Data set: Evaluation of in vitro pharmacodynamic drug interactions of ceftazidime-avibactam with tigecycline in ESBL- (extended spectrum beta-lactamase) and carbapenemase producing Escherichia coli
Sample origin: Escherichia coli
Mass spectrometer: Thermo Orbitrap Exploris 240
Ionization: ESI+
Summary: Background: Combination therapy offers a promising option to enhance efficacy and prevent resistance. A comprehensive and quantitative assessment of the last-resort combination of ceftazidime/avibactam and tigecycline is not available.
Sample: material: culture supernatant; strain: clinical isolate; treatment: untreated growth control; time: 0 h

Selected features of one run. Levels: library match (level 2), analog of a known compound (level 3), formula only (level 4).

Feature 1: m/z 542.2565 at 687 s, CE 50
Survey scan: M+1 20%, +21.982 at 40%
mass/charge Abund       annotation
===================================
68.0496     6           C4H6N+
70.0651     100         C4H8N+
84.0446     7           C4H6NO+
86.0599     37          C4H8NO+
101.0707    7           C4H9N2O+
127.0868    16          C6H11N2O+
130.0500    14          C5H8NO3+
143.0814    18          C6H11N2O2+
147.0770    22          C5H11N2O3+
155.0818    13          C7H11N2O2+
171.0766    16          C7H11N2O3+
244.1290    63          C10H18N3O4+
301.1506    9           C12H21N4O5+
315.3593    5
339.1095    4
405.1409    5
414.2000    23
Call: Likely formula C22H35N7O9 ([M+H]+, ion C22H36N7O9+). Class: Polypeptides. Estimated probability 0.99.

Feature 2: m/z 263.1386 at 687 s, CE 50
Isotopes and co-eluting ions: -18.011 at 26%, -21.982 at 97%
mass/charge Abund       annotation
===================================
61.0105     3
70.0650     100         C4H8N+
84.0809     6           C5H10N+
85.0842     3
86.0965     9           C5H12N+
87.0997     2
93.0624     2
120.0806    4
Call: Likely formula C14H18N2O3 ([M+H]+, ion C14H19N2O3+). Estimated probability 0.97.
Chance of each structure for C14H18N2O3 [M+H]+: Prolylyphenylalanine, O=C(O)C(Cc1ccccc1)NC(=O)C1CCCN1, p=0.16; not listed, p=0.84

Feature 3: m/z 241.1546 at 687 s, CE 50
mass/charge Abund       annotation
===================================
55.0540     17          C4H7+
70.0651     43          C4H8N+
72.0806     100         C4H10N+
82.0649     53          C5H8N+
86.0965     49          C5H12N+
166.7930    10
166.8395    11
195.1498    31          C11H19N2O+ (CH2O2 lost)
241.1556    24          C12H21N2O3+ (precursor)
Call: Composition C12H21N2O3+; not identified further. Class: Carboxylic acids and derivatives. Estimated probability 1.00.

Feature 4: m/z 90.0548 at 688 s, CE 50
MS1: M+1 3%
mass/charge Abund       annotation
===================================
44.0494     100         C2H6N+ (CH2O2 lost)
90.0549     6           C3H8NO2+ (precursor)
Call: Likely formula C3H7NO2 ([M+H]+, ion C3H8NO2+). Class: Carboxylic acids and derivatives. Estimated probability 0.99.
Chance of each structure for C3H7NO2 [M+H]+: Alanine, CC(N)C(=O)O, p=0.26; Sarcosine, CNCC(=O)O, p=0.13; not listed, p=0.61

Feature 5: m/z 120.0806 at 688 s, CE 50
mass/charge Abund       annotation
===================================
56.0494     40          C3H6N+ (C5H4 lost)
57.0334     3
74.0600     40
77.0383     3           C6H5+ (C2H5N lost)
79.0540     1
84.0444     3
91.0540     5           C7H7+ (CH3N lost)
93.0698     9           C7H9+ (HCN lost)
95.0489     1
102.0549    9
103.0541    52          C8H7+ (NH3 lost)
105.0448    2
120.0807    100         C8H10N+ (precursor)
Call: Composition C8H10N+; not identified further. May be an in-source fragment. Estimated probability 1.00.

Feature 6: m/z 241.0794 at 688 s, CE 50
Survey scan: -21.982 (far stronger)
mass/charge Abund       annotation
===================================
55.0541     18          C4H7+
70.0651     45          C4H8N+
72.0807     100         C4H10N+
82.0649     56          C5H8N+
84.0809     16          C5H10N+
86.0963     53          C5H12N+
195.1500    24
Call: Composition C8H14N2NaO5+; not identified further. Class: Carboxylic acids and derivatives. Estimated probability 0.91.
Chance of each structure for C8H14N2O5 [M+Na]+: Alanine glutamate, CC(N)C(=O)NC(CCC(=O)O)C(=O)O, p=0.24; not listed, p=0.76

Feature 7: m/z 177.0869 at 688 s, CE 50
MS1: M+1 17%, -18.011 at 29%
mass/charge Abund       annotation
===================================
44.0494     100         C2H6N+
60.0445     38          C2H6NO+
92.9000     29
150.8091    25
160.0756    28
Call: Composition C6H13N2O4+; not identified further. Class: Carboxylic acids and derivatives. Estimated probability 0.92.
Chance of each structure for C6H12N2O4 [M+H]+: H-ser-ala-oh, CC(NC(=O)C(N)CO)C(=O)O, p=0.15; not listed, p=0.85

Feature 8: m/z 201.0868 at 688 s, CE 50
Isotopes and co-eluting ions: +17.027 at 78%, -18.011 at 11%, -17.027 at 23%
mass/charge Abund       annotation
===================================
56.0699     14
72.0808     33          C4H10N+
84.0444     100         C4H6NO+
86.0965     35          C5H12N+
98.0961     24          C6H12N+
130.0493    21          C5H8NO3+ (C3H5NO lost)
184.0603    16          C8H10NO4+ (NH3 lost)
190.1934    13
Call: Composition C8H13N2O4+; not identified further. Class: Carboxylic acids and derivatives. Estimated probability 1.00.
Chance of each structure: Alanine glutamate, CC(N)C(=O)NC(CCC(=O)O)C(=O)O as [M+H-H2O]+, p=0.24; r-glutamyl alanine, CC(NC(=O)C(N)CCC(=O)O)C(=O)O as [M+H-H2O]+, p=0.07; 2-amino-5-oxo-5-(prop-2-enoylamino)pentanoic acid, C=CC(=O)NC(=O)CCC(N)C(=O)O as [M+H]+, p=0.04; not listed, p=0.65

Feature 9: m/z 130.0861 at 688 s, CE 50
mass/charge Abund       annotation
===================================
41.0386     3
56.0494     10          C3H6N+ (C3H6O2 lost)
84.0443     89          C4H6NO+ (C2H6O lost)
84.0807     100         C5H10N+ (CH2O2 lost)
85.0841     3
130.0862    22          C6H12NO2+ (precursor)
Call: Composition C6H12NO2+; not identified further. Class: Carboxylic acids and derivatives. May be an in-source fragment. Estimated probability 1.00.

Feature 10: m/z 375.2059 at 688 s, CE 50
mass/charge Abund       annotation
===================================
56.0495     8           C3H6N+
70.0651     29          C4H8N+
72.0808     12          C4H10N+
84.0445     13          C4H6NO+
84.0808     100         C5H10N+
86.0964     22          C5H12N+
110.0968    6           C7H12N+
129.1019    65          C6H13N2O+
130.0856    9           C6H12NO2+
147.1134    8           C6H15N2O2+
Call: Likely formula C16H30N4O4S ([M+H]+, ion C16H31N4O4S+). Estimated probability 0.98.
Chance of each structure for C16H30N4O4S [M+H]+: Met-Lys-Pro, CSCCC(N)C(=O)NC(CCCCN)C(=O)N1CCCC1C(=O)O, p=0.43; not listed, p=0.57

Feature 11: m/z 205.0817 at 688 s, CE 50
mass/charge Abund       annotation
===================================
60.0445     35          C2H6NO+
70.0287     82          C3H4NO+
72.0806     25          C4H10N+
74.0236     100         C2H4NO2+
84.0447     26          C4H6NO+
90.0549     86          C3H8NO2+
99.0555     18          C4H7N2O+
159.0762    38          C6H11N2O3+ (CH2O2 lost)
Call: Likely formula C7H12N2O5 ([M+H]+, ion C7H13N2O5+). Estimated probability 0.98.
Chance of each structure for C7H12N2O5 [M+H]+: beta-aspartyl-alanine, CC(NC(=O)CC(N)C(=O)O)C(=O)O, p=0.38; aspartylalanine, CC(NC(=O)C(N)CC(=O)O)C(=O)O, p=0.14; Ala-asp, CC(N)C(=O)NC(CC(=O)O)C(=O)O, p=0.03; not listed, p=0.45

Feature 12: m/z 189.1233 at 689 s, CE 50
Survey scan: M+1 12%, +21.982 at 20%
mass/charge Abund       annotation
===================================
44.0494     45          C2H6N+
60.9332     11
72.0807     81          C4H10N+
86.0599     13          C4H8NO+
86.0964     100         C5H12N+
118.0862    14          C5H12NO2+ (C3H5NO lost)
120.0812    16
132.1014    9           C6H14NO2+ (C2H3NO lost)
Call: Composition C8H17N2O3+; not identified further. May be an in-source fragment. Estimated probability 1.00.

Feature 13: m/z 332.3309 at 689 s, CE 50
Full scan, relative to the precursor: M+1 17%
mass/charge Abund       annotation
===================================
58.0650     32          C3H8N+
70.0652     10          C4H8N+
84.0808     7           C5H10N+
91.0542     100         C7H7+
129.0009    2
140.1074    3
176.1161    2
240.2686    25          C16H34N+ (C7H8 lost)
332.3308    33          C23H42N+ (precursor)
Call: Composition C23H42N+; not identified further. Class: Benzene and substituted derivatives. Estimated probability 1.00.

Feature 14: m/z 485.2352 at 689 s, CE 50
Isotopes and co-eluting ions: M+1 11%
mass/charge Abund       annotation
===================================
70.0650     23          C4H8N+
84.0807     14          C5H10N+
86.0964     8           C5H12N+
93.0449     8           C5H5N2+
95.0604     6           C5H7N2+
108.0558    10          C5H6N3+
110.0713    100         C5H8N3+
119.9421    6
122.0714    29          C6H8N3+
150.0659    7           C7H8N3O+
166.0614    12          C7H8N3O2+
166.0969    6           C8H12N3O+
167.0926    25          C7H11N4O+
178.1337    6           C10H16N3+
195.0884    21          C8H11N4O2+
215.0844    6
222.0875    11          C10H12N3O3+
223.1548    8           C11H19N4O+
239.1139    41          C10H15N4O3+
251.1483    7           C11H23O6+
352.2000    7
422.7792    6
Call: Likely formula C20H32N6O8 ([M+H]+, ion C20H33N6O8+). Class: Polypeptides. Estimated probability 0.98.

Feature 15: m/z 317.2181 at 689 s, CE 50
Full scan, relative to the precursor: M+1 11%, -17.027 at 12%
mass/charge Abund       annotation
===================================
71.9821     3
72.0807     5           C4H10N+
84.0807     100         C5H10N+
86.0966     8           C5H12N+
129.1021    74          C6H13N2O+
162.8179    3
186.1234    6           C8H16N3O2+
204.1342    4
Call: Likely formula C14H28N4O4 ([M+H]+, ion C14H29N4O4+). Class: Polypeptides. Estimated probability 0.99.

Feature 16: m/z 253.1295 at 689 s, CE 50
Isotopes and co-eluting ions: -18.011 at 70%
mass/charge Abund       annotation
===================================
52.9189     3
56.0495     11          C3H6N+
60.0444     19          C2H6NO+
70.0652     14          C4H8N+
74.0235     11          C2H4NO2+
75.0262     4
83.0600     6           C4H7N2+
84.0445     13          C4H6NO+
93.0447     7           C5H5N2+
102.0547    6           C4H8NO2+
110.0713    100         C5H8N3+
130.0497    20          C5H8NO3+
156.0769    6           C6H10N3O2+ (C5H7NO lost)
166.0532    8
167.8726    4
189.0874    14
235.1191    11          C11H15N4O2+ (H2O lost)
247.1691    4
Call: Likely formula C11H16N4O3 ([M+H]+, ion C11H17N4O3+). Class: Carboxylic acids and derivatives. Estimated probability 0.99.
Chance of each structure for C11H16N4O3 [M+H]+: Histidylproline, NC(Cc1c[nH]cn1)C(=O)N1CCCC1C(=O)O, p=0.21; not listed, p=0.79

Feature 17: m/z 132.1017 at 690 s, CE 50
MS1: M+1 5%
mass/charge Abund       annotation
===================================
41.0385     3           C3H5+ (C3H9NO2 lost)
43.0542     3           C3H7+ (C3H7NO2 lost)
44.0494     14          C2H6N+ (C4H8O2 lost)
56.0495     3
57.0335     10
58.0287     3
68.0496     2
69.0698     6           C5H9+ (CH5NO2 lost)
86.0599     4
86.0963     100         C5H12N+ (CH2O2 lost)
132.1020    2           C6H14NO2+ (precursor)
Call: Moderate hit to Leucine, CC(C)CC(N)C(=O)O; C6H13NO2 as [M+H]+. The formula is firmer than the structure. The spectrum does not separate it from Norleucine (CCCCC(N)C(=O)O). Belongs to Organic acids and derivatives > Carboxylic acids and derivatives.

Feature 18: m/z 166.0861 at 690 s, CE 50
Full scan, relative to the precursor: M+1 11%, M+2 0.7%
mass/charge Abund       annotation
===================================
79.0544     2           C6H7+ (C3H5NO2 lost)
93.0698     3           C7H9+ (C2H3NO2 lost)
103.0542    14          C8H7+ (CH5NO2 lost)
107.0489    3           C7H7O+ (C2H5NO lost)
110.0712    2
120.0807    100         C8H10N+ (CH2O2 lost)
131.0491    2           C9H7O+ (H2O + NH3 lost)
Call: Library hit: Phenylalanine; C9H11NO2; [M+H]+; NC(Cc1ccccc1)C(=O)O.

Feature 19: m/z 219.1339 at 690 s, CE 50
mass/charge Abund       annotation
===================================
56.0494     13          C3H6N+
60.0443     22          C2H6NO+
63.9360     3
72.0807     19          C4H10N+
74.0599     31          C3H8NO+
84.0442     100         C4H6NO+
86.0600     4
86.0964     26          C5H12N+
87.9003     3
102.0550    43          C4H8NO2+
118.0867    4           C5H12NO2+
120.0814    3
130.0499    49          C5H8NO3+ (C4H11NO lost)
132.1019    6           C6H14NO2+ (C3H5NO2 lost)
133.0825    3
143.8528    3
148.0602    75          C5H10NO4+ (C4H9N lost)
173.1291    6           C8H17N2O2+ (CH2O2 lost)
Call: Likely formula C9H18N2O4 ([M+H]+, ion C9H19N2O4+). Class: Carboxylic acids and derivatives. Estimated probability 0.98.

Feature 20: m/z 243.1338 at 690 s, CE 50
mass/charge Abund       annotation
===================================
56.0495     6           C3H6N+
69.0699     11          C5H9+
70.0651     15          C4H8N+
84.0445     10          C4H6NO+
84.0807     100         C5H10N+
85.0843     16
86.0963     60          C5H12N+
87.0999     9
98.0603     20          C5H8NO+
98.0963     57          C6H12N+
112.0752    4
126.0558    6           C6H8NO2+
129.1020    34          C6H13N2O+
130.1063    26
158.8117    4
206.1687    4
211.2100    4
Call: Composition C11H19N2O4+; not identified further. Estimated probability 0.98.

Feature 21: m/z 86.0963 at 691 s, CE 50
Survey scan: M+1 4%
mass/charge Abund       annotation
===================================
41.0385     19          C3H5+ (C2H7N lost)
42.0337     3           C2H4N+ (C3H8 lost)
43.0542     19          C3H7+ (C2H5N lost)
44.0494     70          C2H6N+ (C3H6 lost)
57.0571     3
58.0650     3           C3H8N+ (C2H4 lost)
69.0335     4
69.0698     22          C5H9+ (NH3 lost)
86.0963     100         C5H12N+ (precursor)
Call: Composition C5H12N+; not identified further. May be an in-source fragment. Estimated probability 1.00.

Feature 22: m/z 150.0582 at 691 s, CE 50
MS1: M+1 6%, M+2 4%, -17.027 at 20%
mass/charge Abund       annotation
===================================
56.0494     100         C3H6N+ (C2H6O2S lost)
61.0106     65          C2H5S+ (C3H7NO2 lost)
74.0236     9           C2H4NO2+ (C3H8S lost)
74.0599     3           C3H8NO+ (C2H4OS lost)
84.0446     4           C4H6NO+ (CH6OS lost)
85.0283     3           C4H5O2+ (CH7NS lost)
86.0595     2
87.0264     10          C4H7S+ (CH5NO2 lost)
102.0553    10          C4H8NO2+ (CH4S lost)
104.0527    38          C4H10NS+ (CH2O2 lost)
117.1464    2
133.0316    24          C5H9O2S+ (NH3 lost)
150.0585    4           C5H12NO2S+ (precursor)
Call: Level 2: Methionine | C5H11NO2S | [M+H]+ | CSCCC(N)C(=O)O. (Organic acids and derivatives / Carboxylic acids and derivatives)

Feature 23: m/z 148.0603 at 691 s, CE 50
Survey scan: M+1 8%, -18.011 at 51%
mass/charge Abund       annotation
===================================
56.0494     14          C3H6N+ (C2H4O4 lost)
57.0336     3
84.0443     100         C4H6NO+ (CH2O2 + H2O lost)
84.0808     2
85.0843     6
102.0549    15          C4H8NO2+ (CH2O2 lost)
130.0496    8           C5H8NO3+ (H2O lost)
148.0607    2           C5H10NO4+ (precursor)
Call: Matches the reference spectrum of glutamic acid. Formula C5H9NO4, ion [M+H]+, structure NC(CCC(=O)O)C(=O)O. May be an in-source fragment of 19.

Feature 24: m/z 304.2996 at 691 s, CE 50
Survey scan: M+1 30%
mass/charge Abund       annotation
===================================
58.0650     32          C3H8N+
84.0809     10          C5H10N+
91.0541     100         C7H7+
127.8997    3
130.0861    3
134.9973    3
204.1457    3
212.2375    20          C14H30N+ (C7H8 lost)
245.1306    3
259.1457    4
304.2997    32          C21H38N+ (precursor)
Call: Composition C21H38N+; not identified further. Class: Benzene and substituted derivatives. Estimated probability 1.00.

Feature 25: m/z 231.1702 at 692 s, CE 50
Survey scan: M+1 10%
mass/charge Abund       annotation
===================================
55.0541     16          C4H7+
56.0494     6           C3H6N+
57.0574     2
69.0697     8           C5H9+
70.0648     3
72.0807     100         C4H10N+
74.0599     8           C3H8NO+
84.0443     14          C4H6NO+
86.0963     81          C5H12N+
102.0549    2
120.0654    3
132.1017    3
Call: Likely formula C11H22N2O3 ([M+H]+, ion C11H23N2O3+). Class: Carboxylic acids and derivatives. Estimated probability 1.00.
